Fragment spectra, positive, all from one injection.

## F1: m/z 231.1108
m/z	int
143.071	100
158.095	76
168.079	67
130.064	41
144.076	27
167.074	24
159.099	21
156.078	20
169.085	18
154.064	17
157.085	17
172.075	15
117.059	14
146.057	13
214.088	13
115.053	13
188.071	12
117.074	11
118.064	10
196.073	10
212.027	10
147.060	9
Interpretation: Formula C8H14N4O4 ([M+H]+), rings plus double bonds: 4. No structure assigned. Retention time: 134 s.
Peaks:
196.073: C8H10N3O3+
168.079: C7H10N3O2+
156.078: C6H10N3O2+
146.057: C4H8N3O3+

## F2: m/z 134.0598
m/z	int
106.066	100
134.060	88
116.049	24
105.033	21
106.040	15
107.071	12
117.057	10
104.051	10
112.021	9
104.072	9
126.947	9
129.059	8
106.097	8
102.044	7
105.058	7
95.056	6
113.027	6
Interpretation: Ion C8H8NO+, likely [M+H]+ of C8H7NO; structure open. Likely class: Indoles and derivatives. Retention time: 183 s.
Peaks:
134.060: C8H8NO+ precursor
116.049: C8H6N+
106.066: C7H8N+
105.033: C7H5O+
104.051: C7H6N+
Possible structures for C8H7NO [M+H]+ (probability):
2-Oxindole, O=C1Cc2ccccc2N1 (18%)
3-hydroxyindole, Oc1c[nH]c2ccccc12 (4%)
not listed (78%)

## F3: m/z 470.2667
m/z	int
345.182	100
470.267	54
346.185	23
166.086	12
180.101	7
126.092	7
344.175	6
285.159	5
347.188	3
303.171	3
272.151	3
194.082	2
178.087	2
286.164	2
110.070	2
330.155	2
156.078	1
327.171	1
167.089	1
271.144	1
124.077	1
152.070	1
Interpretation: Ion formula C26H36N3O5+; adduct and structure open. Possibly formed in the source. Retention time: 305 s.
Peaks:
470.267: C26H36N3O5+ precursor
345.182: C19H25N2O4+
285.159: C17H21N2O2+
166.086: C9H12NO2+
126.092: C7H12NO+

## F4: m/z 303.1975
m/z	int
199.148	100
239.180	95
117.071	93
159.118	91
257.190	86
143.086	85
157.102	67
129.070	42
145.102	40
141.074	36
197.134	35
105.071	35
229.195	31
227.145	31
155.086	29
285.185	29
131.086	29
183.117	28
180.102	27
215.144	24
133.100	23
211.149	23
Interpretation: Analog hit: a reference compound | CC1C(=O)CC2C3CCC(C(=O)O)C12CC3(C)CO | [M+H-H2O]+ | delta +54.0470 | +C4H6. Ion formula C19H27O3+. Treat the relationship as a lead only. Retention time: 330 s.
Peaks:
285.185: C19H25O2+
257.190: C18H25O+
239.180: C18H23+
229.195: C17H25+
215.144: C15H19O+
211.149: C16H19+
199.148: C15H19+
197.134: C15H17+
183.117: C14H15+
159.118: C12H15+
157.102: C12H13+
155.086: C12H11+
145.102: C11H13+
143.086: C11H11+
131.086: C10H11+
129.070: C10H9+
117.071: C9H9+
105.071: C8H9+

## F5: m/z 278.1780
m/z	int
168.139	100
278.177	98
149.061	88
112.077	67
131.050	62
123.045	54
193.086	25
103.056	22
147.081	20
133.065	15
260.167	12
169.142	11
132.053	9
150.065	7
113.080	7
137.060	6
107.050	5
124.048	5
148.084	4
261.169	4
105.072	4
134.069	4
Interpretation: Tentative composition C16H24NO3+. Retention time: 338 s.
Peaks:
278.177: C16H24NO3+ precursor
260.167: C16H22NO2+
193.086: C11H13O3+
168.139: C10H18NO+
149.061: C9H9O2+
147.081: C10H11O+
137.060: C8H9O2+
133.065: C9H9O+
131.050: C9H7O+
123.045: C7H7O2+
112.077: C6H10NO+
107.050: C7H7O+
103.056: C8H7+

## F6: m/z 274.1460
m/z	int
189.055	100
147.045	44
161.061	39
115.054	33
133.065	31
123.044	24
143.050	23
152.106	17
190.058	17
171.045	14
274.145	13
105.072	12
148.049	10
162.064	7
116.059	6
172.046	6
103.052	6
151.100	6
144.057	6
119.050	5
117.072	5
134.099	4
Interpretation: Ion formula C16H20NO3+; adduct and structure open. Retention time: 341 s.
Peaks:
274.145: C16H20NO3+ precursor
189.055: C11H9O3+
171.045: C11H7O2+
161.061: C10H9O2+
147.045: C9H7O2+
143.050: C10H7O+
133.065: C9H9O+
123.044: C7H7O2+
119.050: C8H7O+
115.054: C9H7+
105.072: C8H9+

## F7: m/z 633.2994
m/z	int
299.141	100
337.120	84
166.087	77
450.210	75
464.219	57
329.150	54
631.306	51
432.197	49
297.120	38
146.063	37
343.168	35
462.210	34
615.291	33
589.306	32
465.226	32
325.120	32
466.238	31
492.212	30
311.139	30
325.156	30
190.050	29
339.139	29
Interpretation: Level 4: C32H37FN8O5 | [M+H]+. Retention time: 350 s.
Peaks:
615.291: C32H36FN8O4+
589.306: C31H38FN8O3+
146.063: C6H9FNO2+

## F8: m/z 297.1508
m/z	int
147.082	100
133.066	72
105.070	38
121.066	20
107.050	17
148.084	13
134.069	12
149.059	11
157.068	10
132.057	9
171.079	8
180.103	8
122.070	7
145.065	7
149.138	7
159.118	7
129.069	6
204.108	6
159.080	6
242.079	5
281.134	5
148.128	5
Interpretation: Ion formula C19H21O3+; adduct and structure open. Retention time: 353 s.
Peaks:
159.118: C12H15+
159.080: C11H11O+
149.059: C9H9O2+
147.082: C10H11O+
145.065: C10H9O+
133.066: C9H9O+
121.066: C8H9O+
107.050: C7H7O+
105.070: C8H9+

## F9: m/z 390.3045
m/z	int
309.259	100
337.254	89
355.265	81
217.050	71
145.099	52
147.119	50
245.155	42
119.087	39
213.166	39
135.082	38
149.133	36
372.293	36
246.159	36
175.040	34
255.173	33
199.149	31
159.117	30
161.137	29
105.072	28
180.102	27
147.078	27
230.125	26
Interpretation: Tentative composition C24H40NO3+. Retention time: 358 s.
Peaks:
372.293: C24H38NO2+
355.265: C24H35O2+
337.254: C24H33O+
309.259: C23H33+
245.155: C16H21O2+
213.166: C16H21+
199.149: C15H19+
180.102: C10H14NO2+
175.040: C10H7O3+
159.117: C12H15+
149.133: C11H17+
135.082: C9H11O+
119.087: C9H11+
105.072: C8H9+

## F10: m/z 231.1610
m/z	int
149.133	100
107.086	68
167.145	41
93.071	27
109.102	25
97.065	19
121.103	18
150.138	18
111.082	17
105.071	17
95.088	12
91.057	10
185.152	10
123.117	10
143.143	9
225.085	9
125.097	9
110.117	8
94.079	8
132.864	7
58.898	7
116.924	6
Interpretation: Ion C12H23O4+, likely [M+H]+ of C12H22O4; structure open. Retention time: 377 s.
Peaks:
149.133: C11H17+
143.143: C9H19O+
125.097: C8H13O+
123.117: C9H15+
121.103: C9H13+
111.082: C7H11O+
109.102: C8H13+
107.086: C8H11+
105.071: C8H9+
97.065: C6H9O+
93.071: C7H9+
Possible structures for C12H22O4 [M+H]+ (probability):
Dodecanedioic acid, O=C(O)CCCCCCCCCCC(=O)O (21%)
not listed (79%)

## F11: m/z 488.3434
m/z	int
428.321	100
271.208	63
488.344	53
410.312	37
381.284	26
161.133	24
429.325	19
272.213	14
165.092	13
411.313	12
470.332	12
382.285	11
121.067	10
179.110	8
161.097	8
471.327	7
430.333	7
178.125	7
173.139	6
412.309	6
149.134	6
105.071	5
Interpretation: Ion C29H46NO5+, likely [M+H]+ of C29H45NO5; structure open. Likely class: Steroids and steroid derivatives. Retention time: 391 s.
Peaks:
488.344: C29H46NO5+ precursor
470.332: C29H44NO4+
430.333: C27H44NO3+
428.321: C27H42NO3+
412.309: C23H42NO5+
271.208: C19H27O+
165.092: C10H13O2+
161.133: C12H17+
161.097: C11H13O+
149.134: C11H17+
105.071: C8H9+

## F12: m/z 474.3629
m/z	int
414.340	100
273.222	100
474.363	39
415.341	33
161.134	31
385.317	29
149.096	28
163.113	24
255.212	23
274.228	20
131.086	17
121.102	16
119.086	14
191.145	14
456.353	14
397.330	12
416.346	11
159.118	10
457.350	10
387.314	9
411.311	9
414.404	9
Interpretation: Ion formula C29H48NO4+; adduct and structure open. Likely class: Steroids and steroid derivatives. Retention time: 402 s.
Peaks:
474.363: C29H48NO4+ precursor
456.353: C29H46NO3+
414.340: C27H44NO2+
273.222: C19H29O+
255.212: C19H27+
191.145: C13H19O+
163.113: C11H15O+
161.134: C12H17+
159.118: C12H15+
149.096: C10H13O+
131.086: C10H11+
121.102: C9H13+
119.086: C9H11+

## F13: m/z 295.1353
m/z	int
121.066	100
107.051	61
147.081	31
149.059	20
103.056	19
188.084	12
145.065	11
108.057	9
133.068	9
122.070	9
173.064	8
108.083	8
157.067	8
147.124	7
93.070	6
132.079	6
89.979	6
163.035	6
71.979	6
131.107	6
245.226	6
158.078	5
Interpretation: Ion formula C19H19O3+; adduct and structure open. Retention time: 409 s.
Peaks:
188.084: C12H12O2+•
147.081: C10H11O+
145.065: C10H9O+
121.066: C8H9O+
107.051: C7H7O+
103.056: C8H7+
93.070: C7H9+

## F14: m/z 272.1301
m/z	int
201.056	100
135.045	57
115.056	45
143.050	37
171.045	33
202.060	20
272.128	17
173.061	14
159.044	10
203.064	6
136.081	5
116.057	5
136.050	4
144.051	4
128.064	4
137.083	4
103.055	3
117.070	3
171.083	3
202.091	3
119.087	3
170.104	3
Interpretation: [M+H]+ of Piperyline (C16H17NO3); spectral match. O=C(C=CC=Cc1ccc2c(c1)OCO2)N1CCCC1. Compound class: Benzodioxoles. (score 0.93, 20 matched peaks). Retention time: 415 s.
Peaks:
272.128: C16H18NO3+ precursor
201.056: C12H9O3+ (piece *C(=O)C=CC=Cc1ccc2c(c1)OCO2)
173.061: C11H9O2+ (piece *C=CC=Cc1ccc2c(c1)OCO2)
171.045: C11H7O2+
143.050: C10H7O+
135.045: C8H7O2+
117.070: C9H9+
115.056: C9H7+
103.055: C8H7+

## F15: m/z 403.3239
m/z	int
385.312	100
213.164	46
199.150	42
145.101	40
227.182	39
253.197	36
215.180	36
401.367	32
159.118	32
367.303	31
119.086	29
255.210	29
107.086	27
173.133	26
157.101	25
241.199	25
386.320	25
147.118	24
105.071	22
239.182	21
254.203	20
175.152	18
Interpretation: Ion formula C26H43O3+; adduct and structure open. Likely class: Steroids and steroid derivatives. Retention time: 415 s.
Peaks:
386.320: C26H42O2+•
385.312: C26H41O2+
367.303: C26H39O+
255.210: C19H27+
254.203: C19H26+•
227.182: C17H23+
215.180: C16H23+
213.164: C16H21+
199.150: C15H19+
173.133: C13H17+
159.118: C12H15+
157.101: C12H13+
147.118: C11H15+
145.101: C11H13+
119.086: C9H11+
107.086: C8H11+
105.071: C8H9+

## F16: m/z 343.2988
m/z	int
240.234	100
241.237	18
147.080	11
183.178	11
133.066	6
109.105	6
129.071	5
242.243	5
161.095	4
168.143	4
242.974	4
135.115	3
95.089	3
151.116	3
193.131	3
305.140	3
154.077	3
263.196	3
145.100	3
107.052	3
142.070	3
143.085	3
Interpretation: Ion formula C19H39N2O3+; adduct and structure open. Likely class: Carboxylic acids and derivatives. Retention time: 425 s.
Peaks:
240.234: C15H30NO+
147.080: C10H11O+
133.066: C9H9O+
129.071: C10H9+

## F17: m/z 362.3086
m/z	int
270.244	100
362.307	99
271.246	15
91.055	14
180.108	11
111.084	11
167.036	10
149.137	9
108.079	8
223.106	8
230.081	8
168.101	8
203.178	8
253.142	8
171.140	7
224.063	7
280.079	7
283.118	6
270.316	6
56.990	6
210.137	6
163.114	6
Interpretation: Ion formula C23H40NO2+; adduct and structure open. Retention time: 427 s.
Peaks:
362.307: C23H40NO2+ precursor
270.244: C16H32NO2+
171.140: C10H19O2+
91.055: C7H7+

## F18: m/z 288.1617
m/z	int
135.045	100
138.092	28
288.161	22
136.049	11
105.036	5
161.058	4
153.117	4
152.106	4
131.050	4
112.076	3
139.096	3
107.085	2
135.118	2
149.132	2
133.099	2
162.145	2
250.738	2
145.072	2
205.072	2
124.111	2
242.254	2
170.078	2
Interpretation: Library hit: Piperanine; C17H21NO3; [M+H]+; O=C(C=CCCc1ccc2c(c1)OCO2)N1CCCCC1. Belongs to Organoheterocyclic compounds / Benzodioxoles. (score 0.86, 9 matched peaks). Retention time: 450 s.
Peaks:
288.161: C17H22NO3+ precursor
138.092: C8H12NO+ (piece *C=CC(=O)N1CCCCC1)
135.045: C8H7O2+ methylenedioxybenzyl or methoxybenzoyl
131.050: C9H7O+

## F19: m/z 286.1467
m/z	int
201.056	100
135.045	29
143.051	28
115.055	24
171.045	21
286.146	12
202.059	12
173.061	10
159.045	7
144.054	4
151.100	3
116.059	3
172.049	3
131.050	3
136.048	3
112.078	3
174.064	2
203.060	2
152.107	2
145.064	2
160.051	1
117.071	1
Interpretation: Ion formula C17H20NO3+; adduct and structure open. Likely class: Benzodioxoles. Retention time: 457 s.
Peaks:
286.146: C17H20NO3+ precursor
201.056: C12H9O3+
173.061: C11H9O2+
171.045: C11H7O2+
159.045: C10H7O2+
143.051: C10H7O+
135.045: C8H7O2+
115.055: C9H7+

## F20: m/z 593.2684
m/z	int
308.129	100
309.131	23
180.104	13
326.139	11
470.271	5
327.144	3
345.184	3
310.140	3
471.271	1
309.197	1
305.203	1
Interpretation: Ion formula C34H38N2NaO6+; adduct and structure open. Retention time: 459 s.
Peaks:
180.104: C10H14NO2+

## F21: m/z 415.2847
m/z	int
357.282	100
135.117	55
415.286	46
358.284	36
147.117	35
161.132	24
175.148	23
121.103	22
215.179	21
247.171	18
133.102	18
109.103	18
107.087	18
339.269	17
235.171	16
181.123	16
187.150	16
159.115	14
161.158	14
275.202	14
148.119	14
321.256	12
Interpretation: C24H40O4, [M+Na]+: ChenoDeoxyCholic acid or an isomer (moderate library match). CC(CCC(=O)O)C1CCC2C3C(O)CC4CC(O)CCC4(C)C3CCC12C Alternative with the same formula: Deoxycholic acid (CC(CCC(=O)O)C1CCC2C3CCC4CC(O)CCC4(C)C3CC(O)C12C). Compound class: Lipids and lipid-like molecules > Steroids and steroid derivatives. Retention time: 467 s.
Peaks:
415.286: C24H40NaO4+ precursor
357.282: C24H37O2+
247.171: C16H23O2+
187.150: C14H19+
181.123: C11H17O2+
161.132: C12H17+
147.117: C11H15+
135.117: C10H15+
133.102: C10H13+
121.103: C9H13+
109.103: C8H13+
107.087: C8H11+

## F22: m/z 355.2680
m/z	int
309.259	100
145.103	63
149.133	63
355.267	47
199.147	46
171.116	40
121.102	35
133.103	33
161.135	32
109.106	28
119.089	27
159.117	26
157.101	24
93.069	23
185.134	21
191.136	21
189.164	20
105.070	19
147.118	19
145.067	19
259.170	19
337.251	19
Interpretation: Ion formula C24H35O2+; adduct and structure open. Likely class: Steroids and steroid derivatives. Possibly formed in the source. Retention time: 474 s.
Peaks:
355.267: C24H35O2+ precursor
309.259: C23H33+
259.170: C17H23O2+
189.164: C14H21+
185.134: C14H17+
159.117: C12H15+
157.101: C12H13+
149.133: C11H17+
147.118: C11H15+
145.103: C11H13+
145.067: C10H9O+
133.103: C10H13+
121.102: C9H13+
105.070: C8H9+
93.069: C7H9+

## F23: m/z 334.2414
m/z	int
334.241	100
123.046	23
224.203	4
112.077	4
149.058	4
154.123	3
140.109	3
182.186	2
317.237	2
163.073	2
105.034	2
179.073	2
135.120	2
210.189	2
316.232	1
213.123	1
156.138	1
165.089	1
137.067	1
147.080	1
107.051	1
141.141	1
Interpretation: Ion formula C20H32NO3+; adduct and structure open. Retention time: 478 s.
Peaks:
334.241: C20H32NO3+ precursor
224.203: C14H26NO+
156.138: C9H18NO+
154.123: C9H16NO+
140.109: C8H14NO+
123.046: C7H7O2+
112.077: C6H10NO+
105.034: C7H5O+
Possible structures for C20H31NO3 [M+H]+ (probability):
N-[10-(3,4-dihydroxyphenyl)decyl]-2-methylprop-2-enamide, C=C(C)C(=O)NCCCCCCCCCCc1ccc(O)c(O)c1 (14%)
not listed (86%)

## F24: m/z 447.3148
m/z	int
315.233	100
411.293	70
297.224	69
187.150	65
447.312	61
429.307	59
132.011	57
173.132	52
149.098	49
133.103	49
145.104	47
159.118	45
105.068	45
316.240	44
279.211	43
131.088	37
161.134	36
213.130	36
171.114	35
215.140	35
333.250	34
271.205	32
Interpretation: Ion formula C27H43O5+; adduct and structure open. Retention time: 498 s.
Peaks:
447.312: C27H43O5+ precursor
411.293: C27H39O3+
315.233: C21H31O2+
297.224: C21H29O+
271.205: C19H27O+
187.150: C14H19+
173.132: C13H17+
161.134: C12H17+
159.118: C12H15+
149.098: C10H13O+
133.103: C10H13+
Possible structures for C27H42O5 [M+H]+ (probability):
CC1CCC2(OC1)OC1CC3C4CC(=O)C5(O)CC(O)CCC5(C)C4CCC3(C)C1C2C (8%)
CC1CCC2(OC1)OC1(O)CC3C4CCC5CC(O)CCC5(C)C4CC(=O)C3(C)C1C2C (5%)
CC1COC(C2(O)OC3CC4C5CCC6CC(O)CCC6(C)C5CC(=O)C4(C)C3C2C)C1 (4%)
CC1COC2(OC3CC4C5CCC6CC(O)CCC6(C)C5CC(O)C4(C)C3C2C)C(=O)C1 (3%)
not listed (80%)

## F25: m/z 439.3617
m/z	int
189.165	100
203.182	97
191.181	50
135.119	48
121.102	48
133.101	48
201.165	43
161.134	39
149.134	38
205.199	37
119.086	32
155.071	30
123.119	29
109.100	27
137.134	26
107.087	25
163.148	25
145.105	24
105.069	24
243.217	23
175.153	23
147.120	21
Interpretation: Ion formula C30H47O2+; adduct and structure open. Likely class: Prenol lipids. Retention time: 502 s.
Peaks:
203.182: C15H23+
201.165: C15H21+
191.181: C14H23+
189.165: C14H21+
161.134: C12H17+
149.134: C11H17+
137.134: C10H17+
133.101: C10H13+
123.119: C9H15+
121.102: C9H13+
119.086: C9H11+
107.087: C8H11+
105.069: C8H9+
Possible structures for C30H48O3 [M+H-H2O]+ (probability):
Oleanolic acid, CC1(C)CCC2(C(=O)O)CCC3(C)C(=CCC4C5(C)CCC(O)C(C)(C)C5CCC43C)C2C1 (28%)
Katonic acid, CC1(C(=O)O)CCC2(C)CCC3(C)C(=CCC4C5(C)CCC(O)C(C)(C)C5CCC43C)C2C1 (14%)
Betulinic Acid, C=C(C)C1CCC2(C(=O)O)CCC3(C)C(CCC4C5(C)CCC(O)C(C)(C)C5CCC43C)C12 (11%)
Oleanolic Acid (Caryophyllin), CC1(C)CC(C(=O)O)C2CCC3(C)C(=CCC4C5(C)CCC(O)C(C)(C)C5CCC43C)C2C1 (8%)
Ursolic acid, CC1CCC2(C(=O)O)CCC3(C)C(=CCC4C5(C)CCC(O)C(C)(C)C5CCC43C)C2C1C (6%)
not listed (33%)

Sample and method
Sample origin: Homo sapiens
Instrument: maXis
Study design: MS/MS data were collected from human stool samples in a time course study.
Material: stool
Method: maXis instrument, MS/MS
Data set: Human Stool Study from Human Stool
MassIVE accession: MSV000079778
